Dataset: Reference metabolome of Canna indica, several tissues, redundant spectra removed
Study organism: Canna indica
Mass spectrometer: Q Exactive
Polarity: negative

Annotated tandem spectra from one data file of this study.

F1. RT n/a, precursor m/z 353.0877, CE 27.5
177.056|100% [C10H9O3-]
219.066|91% [C12H11O4-]
217.087|84%
162.032|65% [C9H6O3-•]
188.048|63% [C11H8O3-•]
293.067|58%
221.082|57% [C12H13O4-]
251.056|53%
173.061|48% [C11H9O2-]
249.077|47% [C13H13O5-]
99.009|45% [C4H3O3-]
235.061|42%
231.066|41% [C13H11O4-]
353.088|39% [C16H17O9- precursor]
205.050|39%
202.063|38% [C12H10O3-•]
160.053|36% [C10H8O2-•]
204.042|32%
Assignment: The ion is C16H17O9-.

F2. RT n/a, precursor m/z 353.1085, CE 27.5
173.045|100% [C7H9O5-]
93.035|46% [C6H5O-]
89.024|20% [C3H5O3-]
111.045|18% [C6H7O2-]
73.029|17% [C3H5O2-]
59.014|16% [C2H3O2-]
71.014|15% [C3H3O2-]
137.024|12% [C7H5O3-]
155.035|11% [C7H7O4-]
179.056|9% [C6H11O6-]
83.050|6% [C5H7O-]
99.009|6% [C4H3O3-]
191.055|6%
101.024|5% [C4H5O3-]
99.045|5% [C5H7O2-]
113.024|5% [C5H5O3-]
143.035|5% [C6H7O4-]
85.029|5% [C4H5O2-]
Assignment: Likely formula C13H22O11 ([M-H]-, ion C13H21O11-). Likely class: Organooxygen compounds.
Ranked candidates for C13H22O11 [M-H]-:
  0.08 O=C(O)C1(O)CC(O)C(OC2OC(CO)C(O)C(O)C2O)C(O)C1 (in silico)
  0.05 O=C(O)C1(OC2OC(CO)C(O)C(O)C2O)CC(O)C(O)C(O)C1 (in silico)
  0.03 O=C(O)C1(O)CC(O)C(O)C(OC2OC(CO)C(O)C(O)C2O)C1 (in silico)
  0.84 other

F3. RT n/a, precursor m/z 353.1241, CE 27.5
173.046|100% [C7H9O5-]
135.045|78% [C8H7O2-]
59.014|73% [C2H3O2-]
179.035|73% [C9H7O4-]
191.056|65% [C7H11O6-]
93.035|28% [C6H5O-]
205.123|25%
134.038|14% [C8H6O2-•]
85.030|11% [C4H5O2-]
161.133|8%
161.024|7% [C9H5O3-]
137.024|7% [C7H5O3-]
178.027|7%
293.101|6%
71.014|6% [C3H3O2-]
67.019|5% [C4H3O-]
174.049|5%
180.038|5%
Assignment: The ion is C17H21O8-.

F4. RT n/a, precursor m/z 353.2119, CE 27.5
353.212|100% [C23H29O3- precursor]
163.113|91% [C11H15O-]
177.092|67% [C11H13O2-]
164.116|6%
178.095|5%
96.960|2%
Assignment: Likely formula C23H30O3 ([M-H]-, ion C23H29O3-). Likely class: Benzene and substituted derivatives.
Ranked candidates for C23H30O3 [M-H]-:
  0.10 Cc1cc(Cc2cc(C)cc(C(C)(C)C=O)c2O)c(O)c(C(C)(C)C)c1 (in silico)
  0.09 Cc1cc(C(C)(C)C)cc(Cc2cc(C(C)(C)C)cc(C=O)c2O)c1O
  0.04 Cc1cc(Cc2cc(C=O)cc(C(C)(C)C)c2O)c(O)c(C(C)(C)C)c1 (in silico)
  0.03 bis(3-tert-butyl-2-hydroxy-5-methylphenyl)methanone, Cc1cc(C(=O)c2cc(C)cc(C(C)(C)C)c2O)c(O)c(C(C)(C)C)c1
  0.74 other

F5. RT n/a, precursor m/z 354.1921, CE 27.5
61.988|100%
59.014|9% [C2H3O2-]
199.007|7%
135.046|7% [C8H7O2-]
192.877|6%
70.026|5%
345.920|5%
62.912|4%
Assignment: The ion is C18H28NO6-.

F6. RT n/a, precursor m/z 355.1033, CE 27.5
193.050|100% [C10H9O4-]
134.037|63% [C8H6O2-•]
178.027|36% [C9H6O4-•]
149.061|19% [C9H9O2-]
311.056|12%
137.024|8% [C7H5O3-]
227.035|7% [C13H7O4-]
194.054|6%
228.043|4%
211.039|2%
135.041|2%
179.032|2%
133.029|2%
139.039|2%
312.060|1%
238.062|1%
240.042|1%
121.030|1%
Assignment: Feruloyl Hexoside, COc1cc(C=CC(=O)OC2OC(CO)C(O)C(O)C2O)ccc1O or a close isomer (C16H20O9, [M-H]-). Likely class: Cinnamic acids and derivatives.
Ranked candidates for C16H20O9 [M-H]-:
  0.41 Feruloyl Hexoside, COc1cc(C=CC(=O)OC2OC(CO)C(O)C(O)C2O)ccc1O
  0.59 other

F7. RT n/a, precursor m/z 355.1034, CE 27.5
193.050|100% [C10H9O4-]
134.037|59% [C8H6O2-•]
178.027|32% [C9H6O4-•]
149.061|17% [C9H9O2-]
137.024|8% [C7H5O3-]
194.054|6%
311.056|6%
227.035|4%
228.042|3%
179.031|2%
133.029|2%
135.041|2%
139.040|2%
121.030|2%
161.024|2%
59.014|1%
150.032|1%
Assignment: Feruloyl Hexoside, COc1cc(C=CC(=O)OC2OC(CO)C(O)C(O)C2O)ccc1O or a close isomer (C16H20O9, [M-H]-). Likely class: Cinnamic acids and derivatives.
Ranked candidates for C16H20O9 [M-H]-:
  0.41 Feruloyl Hexoside, COc1cc(C=CC(=O)OC2OC(CO)C(O)C(O)C2O)ccc1O
  0.59 other

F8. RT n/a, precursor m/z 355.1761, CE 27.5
355.176|100% [C18H27O7- precursor]
293.176|55% [C17H25O4-]
295.155|29%
59.014|27% [C2H3O2-]
137.097|18% [C9H13O-]
111.082|14% [C7H11O-]
259.133|12%
277.145|12% [C16H21O4-]
266.116|10%
125.097|9% [C8H13O-]
152.048|8% [C8H8O3-•]
337.166|8% [C18H25O6-]
249.149|7%
275.165|7%
233.154|7%
109.066|6% [C7H9O-]
294.178|6%
120.997|6%
Assignment: The ion is C18H27O7-.

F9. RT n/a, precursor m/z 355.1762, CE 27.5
201.113|100% [C10H17O4-]
125.097|92% [C8H13O-]
187.098|86% [C9H15O4-]
355.176|63% [C18H27O7- precursor]
337.166|54%
311.056|37%
319.165|25%
167.071|25% [C9H11O3-]
183.066|21% [C9H11O4-]
143.072|19% [C7H11O3-]
123.082|18% [C8H11O-]
125.061|18% [C7H9O2-]
109.066|18% [C7H9O-]
171.102|18%
59.014|17% [C2H3O2-]
227.036|17%
97.066|15% [C6H9O-]
119.050|14% [C8H7O-]
Assignment: Likely formula C18H28O7 ([M-H]-, ion C18H27O7-).

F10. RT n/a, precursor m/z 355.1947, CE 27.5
355.195|100% [C19H31O4S- precursor]
199.007|35% [C8H7O4S-]
61.988|19%
79.957|5%
275.239|3% [C19H31O-]
200.009|3%
242.801|3%
62.969|2%
174.024|2%
188.190|2%
Assignment: The ion is C19H31O4S-.

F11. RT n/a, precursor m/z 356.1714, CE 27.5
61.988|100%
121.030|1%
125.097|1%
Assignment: The ion is C17H26NO7-.

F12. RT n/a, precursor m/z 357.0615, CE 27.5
121.030|100% [C7H5O2-]
357.061|38% [C18H13O8- precursor]
313.071|8%
181.066|7% [C13H9O-]
225.056|5% [C14H9O3-]
122.033|5%
327.254|2%
180.058|2%
165.019|1%
59.014|1%
Assignment: The ion is C18H13O8-.

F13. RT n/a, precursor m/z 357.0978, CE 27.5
175.040|100% [C10H7O3-]
181.051|86% [C9H9O4-]
145.030|54% [C9H5O2-]
160.017|50%
163.040|49% [C9H7O3-]
119.050|48% [C8H7O-]
211.061|35% [C10H11O5-]
135.045|25% [C8H7O2-]
134.037|22% [C8H6O2-•]
193.050|16%
117.035|13% [C8H5O-]
72.993|11% [C2HO3-]
132.022|10%
83.014|8% [C4H3O2-]
125.097|7%
149.061|7% [C9H9O2-]
201.113|7%
150.032|5%
Assignment: The ion is C19H17O7-. Likely class: Cinnamic acids and derivatives.

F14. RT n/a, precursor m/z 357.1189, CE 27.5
153.056|100% [C8H9O3-]
123.045|76% [C7H7O2-]
154.059|5%
108.022|4%
124.049|4%
109.030|2%
152.012|2%
153.021|2%
59.014|2%
357.121|1% [C16H21O9- precursor]
70.068|1%
121.029|1%
Assignment: Likely formula C16H22O9 ([M-H]-, ion C16H21O9-). Likely class: Organooxygen compounds.

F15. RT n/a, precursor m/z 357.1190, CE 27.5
153.056|100% [C8H9O3-]
123.045|71% [C7H7O2-]
195.066|8% [C10H11O4-]
297.098|8%
59.014|6% [C2H3O2-]
121.030|6% [C7H5O2-]
315.108|6%
154.059|5%
152.048|4%
151.040|3%
124.048|2%
109.029|2%
357.120|2% [C16H21O9- precursor]
219.066|1%
135.045|1%
97.030|1%
133.030|1%
165.055|1%
Assignment: Likely formula C16H22O9 ([M-H]-, ion C16H21O9-). Likely class: Organooxygen compounds.

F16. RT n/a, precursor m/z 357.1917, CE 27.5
167.071|100% [C9H11O3-]
201.113|57% [C10H17O4-]
321.170|42%
171.103|41% [C9H15O3-]
109.066|22% [C7H9O-]
123.082|15% [C8H11O-]
229.108|15%
137.061|12% [C8H9O2-]
135.045|10% [C8H7O2-]
125.097|9% [C8H13O-]
339.181|9%
357.193|8% [C18H29O7- precursor]
303.160|7%
185.082|7% [C9H13O4-]
322.173|5%
168.075|5%
139.076|5% [C8H11O2-]
141.056|5% [C7H9O3-]
Assignment: Likely formula C18H30O7 ([M-H]-, ion C18H29O7-).

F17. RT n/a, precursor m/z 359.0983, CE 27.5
197.045|100% [C9H9O5-]
359.098|93% [C15H19O10- precursor]
72.993|73% [C2HO3-]
179.035|50% [C9H7O4-]
135.045|44% [C8H7O2-]
123.045|30% [C7H7O2-]
198.049|5%
151.040|3%
136.049|3%
180.038|3%
109.029|2%
153.056|2%
124.049|1%
134.038|1%
Assignment: Likely formula C15H20O10 ([M-H]-, ion C15H19O10-).

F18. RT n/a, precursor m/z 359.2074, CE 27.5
201.113|100% [C10H17O4-]
171.103|80% [C9H15O3-]
161.024|54% [C9H5O3-]
359.207|33% [C18H31O7- precursor]
305.176|30%
135.045|20% [C8H7O2-]
151.076|18% [C9H11O2-]
71.014|17% [C3H3O2-]
72.993|14% [C2HO3-]
133.029|14% [C8H5O2-]
197.045|13% [C9H9O5-]
341.196|13%
179.035|11% [C9H7O4-]
323.186|11%
71.050|9% [C4H7O-]
97.066|9% [C6H9O-]
93.071|9% [C7H9-]
113.061|8% [C6H9O2-]
Assignment: Likely formula C18H32O7 ([M-H]-, ion C18H31O7-). Likely class: Fatty Acyls.

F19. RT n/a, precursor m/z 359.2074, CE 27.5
171.103|100% [C9H15O3-]
201.113|98% [C10H17O4-]
305.176|52%
359.207|52% [C18H31O7- precursor]
161.024|25% [C9H5O3-]
315.135|24%
151.076|23% [C9H11O2-]
71.014|18% [C3H3O2-]
135.045|18% [C8H7O2-]
341.196|17%
93.071|15% [C7H9-]
323.186|14%
71.050|14% [C4H7O-]
72.993|11% [C2HO3-]
59.014|11% [C2H3O2-]
143.071|11% [C7H11O3-]
287.166|11% [C18H23O3-]
125.097|11% [C8H13O-]
Assignment: Likely formula C18H32O7 ([M-H]-, ion C18H31O7-). Likely class: Fatty Acyls.

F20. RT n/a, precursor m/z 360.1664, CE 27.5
132.030|100% [C4H6NO4-]
88.040|26% [C3H6NO2-]
115.004|9% [C4H3O4-]
71.014|4%
360.166|3% [C16H26NO8- precursor]
114.020|3%
161.024|3%
135.045|2%
133.035|2%
59.014|2%
61.988|2%
162.028|1%
Assignment: The ion is C16H26NO8-. Likely class: Carboxylic acids and derivatives.

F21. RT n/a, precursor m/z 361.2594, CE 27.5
59.014|100% [C2H3O2-]
301.165|2%
60.017|1%
213.222|1%
160.064|1%
Assignment: The ion is C19H37O6-.

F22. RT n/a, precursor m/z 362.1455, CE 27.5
59.014|100% [C2H3O2-]
140.072|73% [C7H10NO2-]
257.130|7%
61.988|6%
96.960|4%
141.075|4%
88.040|4%
243.135|3%
101.024|2%
138.056|2%
302.126|2%
71.014|2%
119.050|2%
163.040|2%
174.016|2%
177.019|2%
275.038|2%
135.045|2%
Assignment: The ion is C15H24NO9-.

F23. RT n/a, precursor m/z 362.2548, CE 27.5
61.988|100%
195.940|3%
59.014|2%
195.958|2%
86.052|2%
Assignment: The ion is C18H36NO6-.

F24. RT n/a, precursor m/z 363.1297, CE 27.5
363.129|100% [C15H23O10- precursor]
113.061|51% [C6H9O2-]
267.072|42%
113.025|41% [C5H5O3-]
249.061|40%
59.014|33% [C2H3O2-]
85.029|29% [C4H5O2-]
71.014|27% [C3H3O2-]
75.009|27% [C2H3O3-]
87.009|16% [C3H3O3-]
99.009|14% [C4H3O3-]
89.024|10% [C3H5O3-]
95.014|9% [C5H3O2-]
72.993|8% [C2HO3-]
138.056|7%
201.113|6%
69.961|6%
57.034|6% [C3H5O-]
Assignment: The ion is C15H23O10-.

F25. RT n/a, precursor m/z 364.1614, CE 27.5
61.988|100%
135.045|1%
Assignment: The ion is C15H26NO9-.

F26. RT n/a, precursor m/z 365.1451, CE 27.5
115.076|100% [C6H11O2-]
365.145|69% [C15H25O10- precursor]
113.024|19% [C5H5O3-]
61.988|18%
85.030|15% [C4H5O2-]
75.009|15% [C2H3O3-]
249.061|14%
59.014|13% [C2H3O2-]
71.014|12% [C3H3O2-]
99.009|9% [C4H3O3-]
87.009|6% [C3H3O3-]
72.993|5% [C2HO3-]
95.014|4%
89.024|3%
116.080|3%
347.135|3%
57.035|3%
117.019|3%
Assignment: The ion is C15H25O10-. Likely class: Fatty Acyls.

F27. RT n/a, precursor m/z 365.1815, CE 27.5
365.181|100% [C16H29O9- precursor]
59.014|75% [C2H3O2-]
101.024|13% [C4H5O3-]
71.014|12% [C3H3O2-]
85.029|6% [C4H5O2-]
113.024|6% [C5H5O3-]
161.045|4% [C6H9O5-]
73.029|4% [C3H5O2-]
305.159|4%
83.014|3% [C4H3O2-]
204.088|3%
89.024|2%
99.009|2%
61.988|2%
57.034|2%
55.019|1%
60.017|1%
72.993|1%
Assignment: The ion is C16H29O9-. Likely class: Fatty Acyls.

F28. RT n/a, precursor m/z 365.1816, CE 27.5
59.014|100% [C2H3O2-]
167.035|2%
61.988|2%
135.046|2%
321.208|1%
60.017|1%
88.988|1%
123.045|1%
72.993|1%
275.201|1%
Assignment: Level 4: C16H29O9-.

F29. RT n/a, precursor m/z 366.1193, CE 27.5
142.066|100% [C10H8N-]
366.119|90% [C17H20NO8- precursor]
186.056|51% [C11H8NO2-]
204.066|30% [C11H10NO3-]
59.014|22% [C2H3O2-]
158.061|12% [C10H8NO-]
71.014|10% [C3H3O2-]
116.050|9% [C8H6N-]
89.024|9% [C3H5O3-]
135.045|8% [C8H7O2-]
143.070|7%
72.993|6% [C2HO3-]
101.025|5% [C4H5O3-]
75.009|5% [C2H3O3-]
61.988|4%
187.059|4%
85.029|3%
197.045|3%
Assignment: Likely formula C17H21NO8 ([M-H]-, ion C17H20NO8-). Likely class: Indoles and derivatives.
Ranked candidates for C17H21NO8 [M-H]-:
  0.22 O=C(O)C(Cc1c[nH]c2ccccc12)OC1OC(CO)C(O)C(O)C1O (in silico)
  0.05 O=C(OC1OC(CO)C(O)C(O)C1O)C(O)Cc1cc2ccccc2[nH]1
  0.73 other
